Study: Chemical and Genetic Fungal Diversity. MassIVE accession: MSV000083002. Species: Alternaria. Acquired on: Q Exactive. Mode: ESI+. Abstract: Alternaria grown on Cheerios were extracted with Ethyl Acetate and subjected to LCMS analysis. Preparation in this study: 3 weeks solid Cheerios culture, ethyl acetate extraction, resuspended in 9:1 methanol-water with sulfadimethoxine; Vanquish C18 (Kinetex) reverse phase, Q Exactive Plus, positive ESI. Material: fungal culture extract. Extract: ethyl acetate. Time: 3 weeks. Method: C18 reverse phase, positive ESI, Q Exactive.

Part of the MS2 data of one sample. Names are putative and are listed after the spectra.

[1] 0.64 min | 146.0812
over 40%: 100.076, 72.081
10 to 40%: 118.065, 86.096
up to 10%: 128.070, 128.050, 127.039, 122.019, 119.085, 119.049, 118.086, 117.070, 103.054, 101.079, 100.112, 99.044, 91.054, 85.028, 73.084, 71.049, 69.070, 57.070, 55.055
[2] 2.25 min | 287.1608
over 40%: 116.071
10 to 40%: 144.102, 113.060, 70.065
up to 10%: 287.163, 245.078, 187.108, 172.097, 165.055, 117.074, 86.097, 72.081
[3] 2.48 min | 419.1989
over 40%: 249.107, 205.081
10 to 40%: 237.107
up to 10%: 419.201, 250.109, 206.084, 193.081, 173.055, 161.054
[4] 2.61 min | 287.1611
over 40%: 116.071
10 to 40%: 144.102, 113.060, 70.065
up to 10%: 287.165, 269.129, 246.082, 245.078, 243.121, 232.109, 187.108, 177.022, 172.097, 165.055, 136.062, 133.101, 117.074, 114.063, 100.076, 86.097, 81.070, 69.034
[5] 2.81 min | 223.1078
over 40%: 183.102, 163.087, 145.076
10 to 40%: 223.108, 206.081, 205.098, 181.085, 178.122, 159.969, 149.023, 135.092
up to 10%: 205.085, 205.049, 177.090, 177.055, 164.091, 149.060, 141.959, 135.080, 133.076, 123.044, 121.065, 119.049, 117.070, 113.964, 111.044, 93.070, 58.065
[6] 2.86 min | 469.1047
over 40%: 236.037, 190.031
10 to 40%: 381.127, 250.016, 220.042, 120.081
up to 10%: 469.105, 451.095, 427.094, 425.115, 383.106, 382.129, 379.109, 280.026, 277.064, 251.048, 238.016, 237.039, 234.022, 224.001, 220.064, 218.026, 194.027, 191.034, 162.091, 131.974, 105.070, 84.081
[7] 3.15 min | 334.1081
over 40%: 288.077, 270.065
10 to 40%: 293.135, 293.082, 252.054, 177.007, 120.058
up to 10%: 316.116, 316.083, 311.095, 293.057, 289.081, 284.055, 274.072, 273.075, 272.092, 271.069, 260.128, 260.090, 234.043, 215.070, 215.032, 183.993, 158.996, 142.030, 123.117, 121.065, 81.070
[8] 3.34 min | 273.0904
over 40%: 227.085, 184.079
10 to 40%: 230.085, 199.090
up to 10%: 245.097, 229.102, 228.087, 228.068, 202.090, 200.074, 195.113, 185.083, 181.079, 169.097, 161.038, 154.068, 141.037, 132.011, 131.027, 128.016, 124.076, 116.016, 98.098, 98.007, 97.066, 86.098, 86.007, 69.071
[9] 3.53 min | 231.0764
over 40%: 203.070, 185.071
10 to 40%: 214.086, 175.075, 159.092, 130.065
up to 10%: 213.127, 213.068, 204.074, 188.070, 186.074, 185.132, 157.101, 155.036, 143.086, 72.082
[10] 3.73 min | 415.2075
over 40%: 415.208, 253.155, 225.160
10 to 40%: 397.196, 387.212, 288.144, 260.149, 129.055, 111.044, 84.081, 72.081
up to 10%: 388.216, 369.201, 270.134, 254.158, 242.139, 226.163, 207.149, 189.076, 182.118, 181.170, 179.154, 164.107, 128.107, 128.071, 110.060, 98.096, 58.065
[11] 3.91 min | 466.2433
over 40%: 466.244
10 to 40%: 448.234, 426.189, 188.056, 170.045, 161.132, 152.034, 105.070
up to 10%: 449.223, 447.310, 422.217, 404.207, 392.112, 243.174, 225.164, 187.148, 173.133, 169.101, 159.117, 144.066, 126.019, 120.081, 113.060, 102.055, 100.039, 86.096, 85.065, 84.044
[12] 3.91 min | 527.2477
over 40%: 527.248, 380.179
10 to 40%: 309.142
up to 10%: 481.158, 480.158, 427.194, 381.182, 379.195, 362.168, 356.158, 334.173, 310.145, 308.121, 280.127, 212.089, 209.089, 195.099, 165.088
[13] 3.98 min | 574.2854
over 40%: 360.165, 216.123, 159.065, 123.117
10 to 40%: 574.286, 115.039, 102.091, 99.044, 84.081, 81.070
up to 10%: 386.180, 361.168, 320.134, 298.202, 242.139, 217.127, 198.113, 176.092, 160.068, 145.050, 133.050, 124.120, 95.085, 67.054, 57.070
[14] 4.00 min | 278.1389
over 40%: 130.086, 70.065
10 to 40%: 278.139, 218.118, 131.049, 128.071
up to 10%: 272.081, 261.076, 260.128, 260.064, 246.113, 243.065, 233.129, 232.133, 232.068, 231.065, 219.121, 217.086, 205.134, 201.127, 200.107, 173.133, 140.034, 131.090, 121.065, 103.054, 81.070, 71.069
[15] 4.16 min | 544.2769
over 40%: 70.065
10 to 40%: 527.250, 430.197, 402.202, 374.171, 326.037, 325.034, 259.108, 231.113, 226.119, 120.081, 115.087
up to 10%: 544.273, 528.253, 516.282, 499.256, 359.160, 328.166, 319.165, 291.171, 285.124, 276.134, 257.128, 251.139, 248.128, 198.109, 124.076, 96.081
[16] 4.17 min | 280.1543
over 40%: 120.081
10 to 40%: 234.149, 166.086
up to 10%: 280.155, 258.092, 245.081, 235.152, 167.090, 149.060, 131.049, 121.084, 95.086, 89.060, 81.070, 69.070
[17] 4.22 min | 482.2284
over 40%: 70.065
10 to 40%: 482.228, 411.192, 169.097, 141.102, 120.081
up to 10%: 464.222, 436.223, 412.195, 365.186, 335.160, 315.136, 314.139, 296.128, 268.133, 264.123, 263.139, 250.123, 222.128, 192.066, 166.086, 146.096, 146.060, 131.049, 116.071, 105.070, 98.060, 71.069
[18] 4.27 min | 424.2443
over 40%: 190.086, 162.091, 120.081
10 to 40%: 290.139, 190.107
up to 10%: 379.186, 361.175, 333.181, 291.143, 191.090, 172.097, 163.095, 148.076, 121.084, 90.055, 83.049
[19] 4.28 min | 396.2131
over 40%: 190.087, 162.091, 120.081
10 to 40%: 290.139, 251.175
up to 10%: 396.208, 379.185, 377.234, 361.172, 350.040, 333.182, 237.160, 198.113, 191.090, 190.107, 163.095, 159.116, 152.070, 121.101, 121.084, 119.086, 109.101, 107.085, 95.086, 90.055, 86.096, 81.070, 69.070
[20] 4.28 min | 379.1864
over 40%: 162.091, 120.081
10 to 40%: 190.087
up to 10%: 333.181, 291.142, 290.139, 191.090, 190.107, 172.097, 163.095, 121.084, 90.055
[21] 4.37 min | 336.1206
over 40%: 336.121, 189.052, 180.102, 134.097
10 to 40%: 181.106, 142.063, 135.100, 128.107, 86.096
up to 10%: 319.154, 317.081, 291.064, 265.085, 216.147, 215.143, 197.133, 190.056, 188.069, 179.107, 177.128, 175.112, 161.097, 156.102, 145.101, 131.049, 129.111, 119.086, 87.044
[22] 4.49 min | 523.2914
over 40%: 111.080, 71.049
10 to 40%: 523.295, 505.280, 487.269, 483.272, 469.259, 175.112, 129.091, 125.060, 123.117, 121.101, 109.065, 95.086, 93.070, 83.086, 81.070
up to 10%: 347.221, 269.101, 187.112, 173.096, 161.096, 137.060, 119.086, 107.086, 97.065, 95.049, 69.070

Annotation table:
1 (146.0812): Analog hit: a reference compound | CCCC(NC(C)=O)C(=O)O | [M+H]+ | delta -14.0157 | -CH2. Likely C6H11NO3, observed as [M+H]+. Treat the relationship as a lead only.
Assigned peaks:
55.055: C4H7+ (C2H5NO3 lost)
57.070: C4H9+ (C2H3NO3 lost)
69.070: C5H9+ (CH3NO3 lost)
71.049: C4H7O+ (C2H5NO2 lost)
72.081: C4H10N+ (C2H2O3 lost)
100.076: C5H10NO+ (CH2O2 lost)
118.086: C5H12NO2+ (CO lost)
128.070: C6H10NO2+ (H2O lost)
2 (287.1608): Likely formula C13H22N2O5 ([M+H]+, ion C13H23N2O5+). Class: Carboxylic acids and derivatives.
Assigned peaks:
70.065: C4H8N+
113.060: C6H9O2+
116.071: C5H10NO2+
144.102: C7H14NO2+
172.097: C8H14NO3+
287.163: C13H23N2O5+ (precursor)
Chance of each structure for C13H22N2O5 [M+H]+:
CC(O)C(=O)NC(C(=O)N1CCCC1C(=O)O)C(C)C (in silico): 13%
other: 87%
3 (419.1989): No confident match or formula.
4 (287.1611): Likely formula C13H22N2O5 ([M+H]+, ion C13H23N2O5+). Class: Carboxylic acids and derivatives. Estimated probability 0.96.
Assigned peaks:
70.065: C4H8N+
113.060: C6H9O2+
116.071: C5H10NO2+
144.102: C7H14NO2+
172.097: C8H14NO3+
Chance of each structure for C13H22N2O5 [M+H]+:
CC(O)C(=O)NC(C(=O)N1CCCC1C(=O)O)C(C)C (in silico): 13%
other: 87%
5 (223.1078): Likely formula C11H14N2O3 ([M+H]+, ion C11H15N2O3+).
Assigned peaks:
58.065: C3H8N+
93.070: C7H9+
111.044: C6H7O2+
117.070: C9H9+
119.049: C8H7O+
121.065: C8H9O+
123.044: C7H7O2+
133.076: C8H9N2+ (C3H6O3 lost)
135.080: C9H11O+ (C2H4N2O2 lost)
135.092: C8H11N2+ (C3H4O3 lost)
145.076: C9H9N2+ (C2H6O3 lost)
149.023: C8H5O3+ (C3H10N2 lost)
149.060: C9H9O2+ (C2H6N2O lost)
163.087: C9H11N2O+ (C2H4O2 lost)
177.055: C10H9O3+ (CH6N2 lost)
181.085: C10H13O3+ (CH2N2 lost)
183.102: C10H15O3+ (CN2 lost)
205.098: C11H13N2O2+ (H2O lost)
206.081: C11H12NO3+ (NH3 lost)
223.108: C11H15N2O3+ (precursor)
6 (469.1047): Formula C16H17FN8O6S ([M+H]+), rings plus double bonds: 12. No structure assigned.
Assigned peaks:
120.081: C8H10N+
131.974: C3H2NO3S+
162.091: C10H12NO+
379.109: C14H16FN8O2S+ (C2H2O4 lost)
381.127: C13H17N8O6+ (C3HFS lost)
427.094: C14H16FN8O5S+ (C2H2O lost)
451.095: C16H16FN8O5S+ (H2O lost)
469.105: C16H18FN8O6S+ (precursor)
7 (334.1081): Unknown.
8 (273.0904): Likely formula C11H16N2O4S ([M+H]+, ion C11H17N2O4S+). Class: Carboxylic acids and derivatives.
Assigned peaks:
124.076: C7H10NO+
169.097: C8H13N2O2+
181.079: C9H13N2S+ (C2H4O4 lost)
184.079: C9H14NOS+ (C2H3NO3 lost)
195.113: C10H15N2O2+ (CH2O2S lost)
199.090: C9H15N2OS+ (C2H2O3 lost)
227.085: C10H15N2O2S+ (CH2O2 lost)
230.085: C10H16NO3S+ (HNCO lost)
9 (231.0764): The ion is C12H11N2O3+. Estimated probability 0.96.
Assigned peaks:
130.065: C9H8N+
143.086: C11H11+ (CN2O3 lost)
159.092: C10H11N2+ (C2O3 lost)
175.075: C11H11O2+ (CN2O lost)
185.071: C11H9N2O+ (CH2O2 lost)
188.070: C11H10NO2+ (HNCO lost)
10 (415.2075): C19H31N2O8+ fits the precursor and fragments; [M+H]+ of C19H30N2O8. Structure not assigned.
Assigned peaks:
58.065: C3H8N+
72.081: C4H10N+
84.081: C5H10N+
98.096: C6H12N+
110.060: C6H8NO+
111.044: C6H7O2+
128.071: C6H10NO2+
128.107: C7H14NO+
129.055: C6H9O3+
164.107: C10H14NO+
179.154: C11H19N2+
181.170: C11H21N2+
182.118: C10H16NO2+
189.076: C8H13O5+
207.149: C12H19N2O+
225.160: C12H21N2O2+
242.139: C12H20NO4+
253.155: C13H21N2O3+
260.149: C12H22NO5+
270.134: C13H20NO5+
288.144: C13H22NO6+
369.201: C18H29N2O6+ (CH2O2 lost)
387.212: C18H31N2O7+ (CO lost)
397.196: C19H29N2O7+ (H2O lost)
415.208: C19H31N2O8+ (precursor)
11 (466.2433): The ion is C24H36NO8+. Estimated probability 0.98.
Assigned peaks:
84.044: C4H6NO+
85.065: C5H9O+
86.096: C5H12N+
100.039: C4H6NO2+
102.055: C4H8NO2+
105.070: C8H9+
113.060: C6H9O2+
120.081: C8H10N+
126.019: C5H4NO3+
144.066: C6H10NO3+
152.034: C7H6NO3+
159.117: C12H15+
161.132: C12H17+
169.101: C13H13+
170.045: C7H8NO4+
173.133: C13H17+
187.148: C14H19+
188.056: C7H10NO5+
225.164: C17H21+
243.174: C17H23O+
404.207: C22H30NO6+ (C2H6O2 lost)
422.217: C22H32NO7+ (C2H4O lost)
448.234: C24H34NO7+ (H2O lost)
466.244: C24H36NO8+ (precursor)
12 (527.2477): Likely formula C25H36N4O7 ([M+Na]+, ion C25H36N4NaO7+). Class: Polypeptides. Estimated probability 0.97.
Assigned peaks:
212.089: C8H15NNaO4+
280.127: C11H19N3NaO4+
309.142: C13H22N2NaO5+
334.173: C15H25N3NaO4+
380.179: C16H27N3NaO6+
527.248: C25H36N4NaO7+ (precursor)
13 (574.2854): Tentative composition C27H44NO12+.
Assigned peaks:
81.070: C6H9+
84.081: C5H10N+
99.044: C5H7O2+
102.091: C5H12NO+
115.039: C5H7O3+
123.117: C9H15+
145.050: C6H9O4+
159.065: C7H11O4+
176.092: C7H14NO4+
216.123: C10H18NO4+
242.139: C12H20NO4+
360.165: C16H26NO8+
574.286: C27H44NO12+ (precursor)
14 (278.1389): Likely formula C15H19NO4 ([M+H]+, ion C15H20NO4+). Class: Carboxylic acids and derivatives. Estimated probability 0.97.
Assigned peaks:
70.065: C4H8N+
121.065: C8H9O+
128.071: C6H10NO2+
130.086: C6H12NO2+
131.049: C9H7O+
218.118: C13H16NO2+ (C2H4O2 lost)
232.133: C14H18NO2+ (CH2O2 lost)
278.139: C15H20NO4+ (precursor)
Chance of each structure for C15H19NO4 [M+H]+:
COC(=O)C1CCCN1C(=O)C(O)Cc1ccccc1 (in silico): 21%
other: 79%
15 (544.2769): Likely formula C27H37N5O7 ([M+H]+, ion C27H38N5O7+). Class: Peptidomimetics.
Assigned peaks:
70.065: C4H8N+
96.081: C6H10N+
115.087: C5H11N2O+
120.081: C8H10N+
124.076: C7H10NO+
198.109: C5H16N3O5+
226.119: C10H16N3O3+
231.113: C13H15N2O2+
251.139: C13H19N2O3+
257.128: C15H17N2O2+
259.108: C14H15N2O3+
285.124: C16H17N2O3+
328.166: C18H22N3O3+
359.160: C19H23N2O5+
374.171: C19H24N3O5+
402.202: C21H28N3O5+
430.197: C22H28N3O6+
499.256: C26H35N4O6+ (CH3NO lost)
516.282: C26H38N5O6+ (CO lost)
527.250: C27H35N4O7+ (NH3 lost)
544.273: C27H38N5O7+ (precursor)
Chance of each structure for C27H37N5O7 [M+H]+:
CC1NC(=O)C(C(C)C)OC(=O)C(Cc2ccccc2)NC(=O)C(CCC(N)=O)NC(=O)C2CCCN2C1=O (in silico): 18%
other: 82%
16 (280.1543): The ion is C15H22NO4+. Class: Carboxylic acids and derivatives.
Assigned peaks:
120.081: C8H10N+
166.086: C9H12NO2+
234.149: C14H20NO2+ (CH2O2 lost)
280.155: C15H22NO4+ (precursor)
17 (482.2284): Likely formula C26H31N3O6 ([M+H]+, ion C26H32N3O6+). Estimated probability 0.98.
Assigned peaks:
70.065: C4H8N+
120.081: C8H10N+
141.102: C7H13N2O+
166.086: C9H12NO2+
169.097: C8H13N2O2+
264.123: C14H18NO4+
268.133: C17H18NO2+
314.139: C18H20NO4+
335.160: C17H23N2O5+
411.192: C23H27N2O5+ (C3H5NO lost)
436.223: C25H30N3O4+ (CH2O2 lost)
482.228: C26H32N3O6+ (precursor)
18 (424.2443): Likely formula C21H30N2O6 ([M+NH4]+, ion C21H34N3O6+). Estimated probability 0.96.
Assigned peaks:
90.055: C3H8NO2+
120.081: C8H10N+
162.091: C10H12NO+
190.086: C11H12NO2+
190.107: C8H16NO4+
290.139: C16H20NO4+
333.181: C18H25N2O4+ (C3H9NO2 lost)
361.175: C19H25N2O5+ (C2H9NO lost)
379.186: C19H27N2O6+ (C2H7N lost)
19 (396.2131): Likely formula C19H26N2O6 ([M+NH4]+, ion C19H30N3O6+). Estimated probability 0.93.
Assigned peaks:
90.055: C3H8NO2+
95.086: C7H11+
109.101: C8H13+
120.081: C8H10N+
162.091: C10H12NO+
190.087: C11H12NO2+
190.107: C8H16NO4+
198.113: C10H16NO3+
237.160: C13H21N2O2+
251.175: C14H23N2O2+
290.139: C16H20NO4+
379.185: C19H27N2O6+ (NH3 lost)
396.208: C19H30N3O6+ (precursor)
20 (379.1864): Likely formula C19H26N2O6 ([M+H]+, ion C19H27N2O6+). Estimated probability 0.95.
Assigned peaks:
90.055: C3H8NO2+
120.081: C8H10N+
162.091: C10H12NO+
190.087: C11H12NO2+
290.139: C16H20NO4+ (C3H7NO2 lost)
Chance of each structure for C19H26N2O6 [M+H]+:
CC(=O)NC(Cc1ccccc1)C(=O)OC(C(=O)NC(C)C(=O)O)C(C)C (in silico): 12%
other: 88%
21 (336.1206): Likely formula C18H19NO4 ([M+Na]+, ion C18H19NNaO4+). Class: Carboxylic acids and derivatives. This ion alone may not settle the call. Estimated probability 0.90.
Assigned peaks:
86.096: C5H12N+
128.107: C7H14NO+
134.097: C9H12N+
142.063: C8H9NNa+
180.102: C10H14NO2+
188.069: C9H11NNaO2+
189.052: C9H10NaO3+
215.143: C15H19O+
336.121: C18H19NNaO4+ (precursor)
22 (523.2914): The ion is C28H43O9+. Estimated probability 0.93.
Assigned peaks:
69.070: C5H9+
71.049: C4H7O+
81.070: C6H9+
83.086: C6H11+
93.070: C7H9+
95.049: C6H7O+
95.086: C7H11+
97.065: C6H9O+
107.086: C8H11+
109.065: C7H9O+
111.080: C7H11O+
119.086: C9H11+
121.101: C9H13+
123.117: C9H15+
125.060: C7H9O2+
129.091: C7H13O2+
137.060: C8H9O2+
161.096: C11H13O+
173.096: C12H13O+
175.112: C12H15O+
187.112: C13H15O+
347.221: C21H31O4+
469.259: C28H37O6+ (3 H2O lost)
487.269: C28H39O7+ (2 H2O lost)
505.280: C28H41O8+ (H2O lost)
523.295: C28H43O9+ (precursor)
